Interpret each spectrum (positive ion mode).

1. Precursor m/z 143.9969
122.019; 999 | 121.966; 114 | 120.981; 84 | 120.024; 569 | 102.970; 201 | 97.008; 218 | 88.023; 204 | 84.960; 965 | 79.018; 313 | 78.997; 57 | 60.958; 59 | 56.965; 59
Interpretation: Unassigned. Retention 3.4 min.

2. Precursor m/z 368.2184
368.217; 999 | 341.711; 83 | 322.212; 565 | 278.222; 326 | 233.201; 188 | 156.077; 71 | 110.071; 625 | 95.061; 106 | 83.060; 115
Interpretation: Ion C18H30N3O5+, likely [M+H]+ of C18H29N3O5; structure open. Class: Carboxylic acids and derivatives. Estimated probability 0.95. Retention 3.5 min.
Possible structures for C18H29N3O5 [M+H]+ (probability): O=C(O)CCCCCCCCCCC(=O)NC(Cc1cnc[nH]1)C(=O)O (in silico) 0.18; not listed 0.82
Fragment ions: 368.217 C18H30N3O5+ precursor; 322.212 C17H28N3O3+ (CH2O2 lost); 278.222 C16H28N3O+ (C2H2O4 lost); 233.201 C15H25N2+; 156.077 C6H10N3O2+; 110.071 C5H8N3+; 95.061 C5H7N2+; 83.060 C4H7N2+

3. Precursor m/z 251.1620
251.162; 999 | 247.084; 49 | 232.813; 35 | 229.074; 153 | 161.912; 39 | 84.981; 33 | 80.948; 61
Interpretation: No confident match or formula. Retention 3.5 min.

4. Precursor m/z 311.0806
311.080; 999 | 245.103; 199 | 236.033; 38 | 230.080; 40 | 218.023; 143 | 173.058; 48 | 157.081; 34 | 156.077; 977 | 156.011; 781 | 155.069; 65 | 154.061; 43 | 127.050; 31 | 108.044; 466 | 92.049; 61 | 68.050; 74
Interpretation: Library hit: Sulfadimethoxine; C12H14N4O4S; [M+H]+; c1cc(S(=O)(=O)Nc2cc(OC)nc(OC)n2)ccc1N. Alternative with the same formula: Sulfadoxine (COc1ncnc(NS(=O)(=O)c2ccc(N)cc2)c1OC). Belongs to Benzene and substituted derivatives. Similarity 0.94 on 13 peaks. Retention 3.6 min.
Fragment ions: 311.080 C12H15N4O4S+ precursor; 245.103 C12H13N4O2+ (H2O2S lost); 218.023 C6H8N3O4S+ (C6H7N lost); 156.077 C6H10N3O2+; 156.011 C6H6NO2S+; 154.061 C6H8N3O2+; 127.050 C5H7N2O2+; 108.044 C6H6NO+; 92.049 C6H6N+

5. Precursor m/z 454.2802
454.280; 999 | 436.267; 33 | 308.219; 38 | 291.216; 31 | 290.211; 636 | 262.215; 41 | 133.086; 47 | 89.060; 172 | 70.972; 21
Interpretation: Ion formula C24H40NO7+; adduct and structure open. Estimated probability 0.96. Retention 3.7 min.
Fragment ions: 454.280 C24H40NO7+ precursor; 290.211 C18H28NO2+

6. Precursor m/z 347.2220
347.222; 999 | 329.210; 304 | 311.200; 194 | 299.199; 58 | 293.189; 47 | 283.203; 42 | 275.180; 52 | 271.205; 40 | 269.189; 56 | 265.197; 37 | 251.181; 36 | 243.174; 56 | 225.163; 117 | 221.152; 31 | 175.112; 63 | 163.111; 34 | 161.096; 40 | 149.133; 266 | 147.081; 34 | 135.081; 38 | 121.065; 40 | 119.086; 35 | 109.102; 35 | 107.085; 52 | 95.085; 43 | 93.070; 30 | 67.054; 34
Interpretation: Ion formula C21H31O4+; adduct and structure open. Estimated probability 1.00. Retention 3.7 min.
Possible structures (probability): Tetrahydrocortisone, CC12CCC(O)CC1CCC1C2C(=O)CC2(C)C1CCC2(O)C(=O)CO as [M+H-H2O]+ 0.19; CC12CCCC=C1CCC1C2C(=O)CC2(C)C1CCC2(O)C(=O)CO as [M+H]+ 0.09; 21-hydroxy-5beta-pregnane-3,11,20-trione, CC12CC(=O)C3C(CCC4CC(=O)CCC43C)C1CCC2C(=O)CO as [M+H]+ 0.06; not listed 0.66
Fragment ions: 347.222 C21H31O4+ precursor; 329.210 C21H29O3+ (H2O lost); 311.200 C21H27O2+ (2 H2O lost); 299.199 C20H27O2+ (CH4O2 lost); 293.189 C21H25O+ (3 H2O lost); 275.180 C21H23+ (H8O4 lost); 271.205 C19H27O+ (C2H4O3 lost); 269.189 C19H25O+ (C2H6O3 lost); 243.174 C17H23O+; 225.163 C17H21+; 175.112 C12H15O+; 163.111 C11H15O+; 161.096 C11H13O+; 149.133 C11H17+; 147.081 C10H11O+; 135.081 C9H11O+; 121.065 C8H9O+; 119.086 C9H11+; 109.102 C8H13+; 107.085 C8H11+; 95.085 C7H11+; 93.070 C7H9+; 67.054 C5H7+

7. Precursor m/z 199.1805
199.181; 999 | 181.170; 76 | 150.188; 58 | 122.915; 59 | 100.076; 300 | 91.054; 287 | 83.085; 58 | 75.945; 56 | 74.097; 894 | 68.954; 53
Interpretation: Ion C11H23N2O+, likely [M+H]+ of C11H22N2O; structure open. Class: Organic carbonic acids and derivatives. Estimated probability 0.91. Retention 3.7 min.
Possible structures for C11H22N2O [M+H]+ (probability): 3-cyclohexyl-1,1-diethylurea, CCN(CC)C(=O)NC1CCCCC1 0.20; not listed 0.80
Fragment ions: 199.181 C11H23N2O+ precursor; 181.170 C11H21N2+ (H2O lost); 100.076 C5H10NO+ (C6H13N lost); 91.054 C7H7+; 83.085 C6H11+; 74.097 C4H12N+

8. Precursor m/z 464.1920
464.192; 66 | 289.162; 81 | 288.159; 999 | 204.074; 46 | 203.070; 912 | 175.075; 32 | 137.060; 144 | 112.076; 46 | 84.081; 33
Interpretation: Ion C23H30NO9+, likely [M+H]+ of C23H29NO9; structure open. Class: Organooxygen compounds. Estimated probability 0.99. Retention 3.7 min.
Possible structures for C23H29NO9 [M+H]+ (probability): COc1cc(C=CC=CC(=O)N2CCCCC2)ccc1OC1OC(C(=O)O)C(O)C(O)C1O (in silico) 0.21; COc1ccc(C=CC=CC(=O)N2CCCCC2)cc1OC1OC(C(=O)O)C(O)C(O)C1O (in silico) 0.03; not listed 0.76
Fragment ions: 464.192 C23H30NO9+ precursor; 288.159 C17H22NO3+; 203.070 C12H11O3+; 137.060 C8H9O2+; 112.076 C6H10NO+

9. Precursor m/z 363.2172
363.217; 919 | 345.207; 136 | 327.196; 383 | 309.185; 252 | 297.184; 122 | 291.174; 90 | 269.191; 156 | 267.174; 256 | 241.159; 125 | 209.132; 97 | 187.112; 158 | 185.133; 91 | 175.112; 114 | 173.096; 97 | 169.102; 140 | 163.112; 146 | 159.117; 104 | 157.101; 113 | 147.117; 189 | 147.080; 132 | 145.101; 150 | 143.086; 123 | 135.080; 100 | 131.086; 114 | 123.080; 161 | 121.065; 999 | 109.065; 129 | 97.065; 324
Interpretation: Neutral formula C21H30O5 ([M+H]+); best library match Hydrocortisone, SMILES CC12CCC(=O)C=C1CCC1C2C(O)CC2(C)C1CCC2(O)C(=O)CO. Class: Lipids and lipid-like molecules / Steroids and steroid derivatives. Retention 3.8 min.
Fragment ions: 363.217 C21H31O5+ precursor; 345.207 C21H29O4+ (H2O lost); 327.196 C21H27O3+ (2 H2O lost); 309.185 C21H25O2+ (3 H2O lost); 297.184 C20H25O2+ (CH6O3 lost); 291.174 C21H23O+ (H8O4 lost); 269.191 C19H25O+ (C2H6O4 lost); 267.174 C19H23O+ (C2H8O4 lost); 241.159 C17H21O+; 187.112 C13H15O+; 185.133 C14H17+; 175.112 C12H15O+; 173.096 C12H13O+; 169.102 C13H13+; 163.112 C11H15O+; 159.117 C12H15+; 157.101 C12H13+; 147.117 C11H15+; 147.080 C10H11O+; 145.101 C11H13+; 143.086 C11H11+; 135.080 C9H11O+; 131.086 C10H11+; 123.080 C8H11O+; 121.065 C8H9O+; 109.065 C7H9O+; 97.065 C6H9O+

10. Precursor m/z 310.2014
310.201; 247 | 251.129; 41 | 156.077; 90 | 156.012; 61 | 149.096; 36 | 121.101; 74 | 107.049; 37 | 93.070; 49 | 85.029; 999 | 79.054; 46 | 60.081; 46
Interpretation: Lipid: CAR 10:3 (C17H27NO4, [M+H]+). Retention 3.9 min.
Fragment ions: 310.201 C17H28NO4+ precursor; 251.129 C14H19O4+ (C3H9N lost); 121.101 C9H13+; 93.070 C7H9+; 85.029 C4H5O2+; 79.054 C6H7+; 60.081 C3H10N+

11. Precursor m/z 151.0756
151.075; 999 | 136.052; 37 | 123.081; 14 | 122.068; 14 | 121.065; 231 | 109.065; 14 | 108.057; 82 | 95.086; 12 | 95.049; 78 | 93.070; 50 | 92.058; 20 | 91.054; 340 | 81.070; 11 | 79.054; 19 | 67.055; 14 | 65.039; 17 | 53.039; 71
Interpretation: Ion formula C9H11O2+; adduct and structure open. Class: Benzene and substituted derivatives. May be an in-source fragment. Estimated probability 1.00. Retention 3.9 min.
Fragment ions: 151.075 C9H11O2+ precursor; 136.052 C8H8O2+•; 123.081 C8H11O+ (CO lost); 121.065 C8H9O+ (CH2O lost); 109.065 C7H9O+ (C2H2O lost); 108.057 C7H8O+•; 95.049 C6H7O+ (C3H4O lost); 93.070 C7H9+ (C2H2O2 lost); 91.054 C7H7+ (C2H4O2 lost); 79.054 C6H7+ (C3H4O2 lost); 67.055 C5H7+ (C4H4O2 lost); 65.039 C5H5+ (C4H6O2 lost); 53.039 C4H5+ (C5H6O2 lost)

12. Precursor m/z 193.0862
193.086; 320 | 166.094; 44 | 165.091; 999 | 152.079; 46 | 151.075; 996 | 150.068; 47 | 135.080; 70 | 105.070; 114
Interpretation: Ion formula C11H13O3+; adduct and structure open. Class: Phenylpropanoic acids. Estimated probability 1.00. Retention 3.9 min.
Fragment ions: 193.086 C11H13O3+ precursor; 165.091 C10H13O2+ (CO lost); 151.075 C9H11O2+ (C2H2O lost); 135.080 C9H11O+ (C2H2O2 lost); 105.070 C8H9+ (C3H4O3 lost)

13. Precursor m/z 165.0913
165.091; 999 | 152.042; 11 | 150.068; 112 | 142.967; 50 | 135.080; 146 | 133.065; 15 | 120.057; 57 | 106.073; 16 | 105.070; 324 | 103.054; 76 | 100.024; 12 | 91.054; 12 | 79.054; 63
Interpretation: Ion formula C10H13O2+; adduct and structure open. May be an in-source fragment. Estimated probability 1.00. Retention 3.9 min.
Fragment ions: 165.091 C10H13O2+ precursor; 150.068 C9H10O2+•; 135.080 C9H11O+ (CH2O lost); 133.065 C9H9O+ (CH4O lost); 120.057 C8H8O+•; 105.070 C8H9+ (C2H4O2 lost); 103.054 C8H7+ (C2H6O2 lost); 79.054 C6H7+ (C4H6O2 lost)

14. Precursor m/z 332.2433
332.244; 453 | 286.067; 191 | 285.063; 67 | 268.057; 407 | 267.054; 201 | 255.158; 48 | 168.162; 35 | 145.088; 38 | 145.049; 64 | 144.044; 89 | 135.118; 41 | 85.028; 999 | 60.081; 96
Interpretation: [M+H]+ of CAR 10:0;O, C17H33NO5 (rule-based lipid annotation). The places of the oxygens and of any double bond are not determined. Retention 3.9 min.
Fragment ions: 332.244 C17H34NO5+ precursor; 255.158 C14H23O4+ (C3H11NO lost); 145.049 C6H9O4+; 135.118 C10H15+; 85.028 C4H5O2+; 60.081 C3H10N+

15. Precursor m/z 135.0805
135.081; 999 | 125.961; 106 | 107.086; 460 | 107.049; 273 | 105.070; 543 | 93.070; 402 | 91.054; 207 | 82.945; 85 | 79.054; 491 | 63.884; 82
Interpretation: Ion formula C9H11O+; adduct and structure open. Estimated probability 1.00. Retention 3.9 min.
Fragment ions: 135.081 C9H11O+ precursor; 107.086 C8H11+ (CO lost); 107.049 C7H7O+ (C2H4 lost); 105.070 C8H9+ (CH2O lost); 93.070 C7H9+ (C2H2O lost); 91.054 C7H7+ (C2H4O lost); 79.054 C6H7+ (C3H4O lost)

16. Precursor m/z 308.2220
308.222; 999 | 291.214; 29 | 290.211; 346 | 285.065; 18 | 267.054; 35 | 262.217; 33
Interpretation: Ion C18H30NO3+, likely [M+H]+ of C18H29NO3; structure open. Estimated probability 0.98. Retention 3.9 min.
Possible structures for C18H29NO3 [M+H]+ (probability): 1-hydroxy-12-(5-hydroxy-6-methylpyridin-2-yl)dodecan-6-one, Cc1nc(CCCCCCC(=O)CCCCCO)ccc1O 0.06; 12-(4-hydroxyanilino)dodecanoic acid, O=C(O)CCCCCCCCCCCNc1ccc(O)cc1 0.04; O=C(O)CC1(CN2CC3(CCCCC3)CC2=O)CCCCC1 0.03; not listed 0.87
Fragment ions: 308.222 C18H30NO3+ precursor; 290.211 C18H28NO2+ (H2O lost); 262.217 C17H28NO+ (CH2O2 lost)

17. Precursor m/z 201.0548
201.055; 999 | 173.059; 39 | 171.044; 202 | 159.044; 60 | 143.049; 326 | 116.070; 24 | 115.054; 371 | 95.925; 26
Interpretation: Ion formula C12H9O3+; adduct and structure open. Estimated probability 1.00. Retention 4.0 min.
Fragment ions: 201.055 C12H9O3+ precursor; 173.059 C11H9O2+ (CO lost); 171.044 C11H7O2+ (CH2O lost); 159.044 C10H7O2+ (C2H2O lost); 143.049 C10H7O+ (C2H2O2 lost); 115.054 C9H7+ (C3H2O3 lost)

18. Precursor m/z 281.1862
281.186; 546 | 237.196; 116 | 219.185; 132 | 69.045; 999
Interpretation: Ion C15H25N2O3+, likely [M+H]+ of C15H24N2O3; structure open. Estimated probability 0.79. Retention 4.0 min.
Fragment ions: 281.186 C15H25N2O3+ precursor; 237.196 C14H25N2O+ (CO2 lost); 219.185 C14H23N2+ (CH2O3 lost); 69.045 C3H5N2+

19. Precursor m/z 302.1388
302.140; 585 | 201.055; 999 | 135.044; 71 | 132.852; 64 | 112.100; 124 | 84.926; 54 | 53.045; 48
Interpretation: Ion formula C17H20NO4+; adduct and structure open. Estimated probability 0.99. Retention 4.0 min.
Fragment ions: 302.140 C17H20NO4+ precursor; 201.055 C12H9O3+; 135.044 C8H7O2+

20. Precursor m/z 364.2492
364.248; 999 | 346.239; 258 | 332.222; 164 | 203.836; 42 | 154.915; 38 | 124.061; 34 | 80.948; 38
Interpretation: Best ion formula, uncertain: C21H34NO4+. Estimated probability 0.76. Retention 4.1 min.
Fragment ions: 364.248 C21H34NO4+ precursor; 346.239 C21H32NO3+ (H2O lost); 332.222 C20H30NO3+ (CH4O lost); 124.061 C3H10NO4+

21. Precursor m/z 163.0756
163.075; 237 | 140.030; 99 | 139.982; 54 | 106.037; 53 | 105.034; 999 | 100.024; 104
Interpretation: Ion formula C10H11O2+; adduct and structure open. May be an in-source fragment. Estimated probability 0.94. Retention 4.2 min.
Fragment ions: 163.075 C10H11O2+ precursor; 105.034 C7H5O+ (C3H6O lost)

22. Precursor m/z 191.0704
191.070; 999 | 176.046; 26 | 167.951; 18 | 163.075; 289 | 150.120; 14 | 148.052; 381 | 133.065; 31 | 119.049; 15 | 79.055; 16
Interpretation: Ion formula C11H11O3+; adduct and structure open. Estimated probability 1.00. Retention 4.2 min.
Fragment ions: 191.070 C11H11O3+ precursor; 163.075 C10H11O2+ (CO lost); 148.052 C9H8O2+•; 133.065 C9H9O+ (C2H2O2 lost); 79.055 C6H7+

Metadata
Sample origin: Homo sapiens
MS platform: Q Exactive
Sample metadata: material: blood plasma; method: C18 positive mode Q Exactive; extract: methanol-water (4:1); time: Visit1; sampling clock time: 11:15; clinical group: sleep deprivation
Title: ONR Primary - Human-Plasma
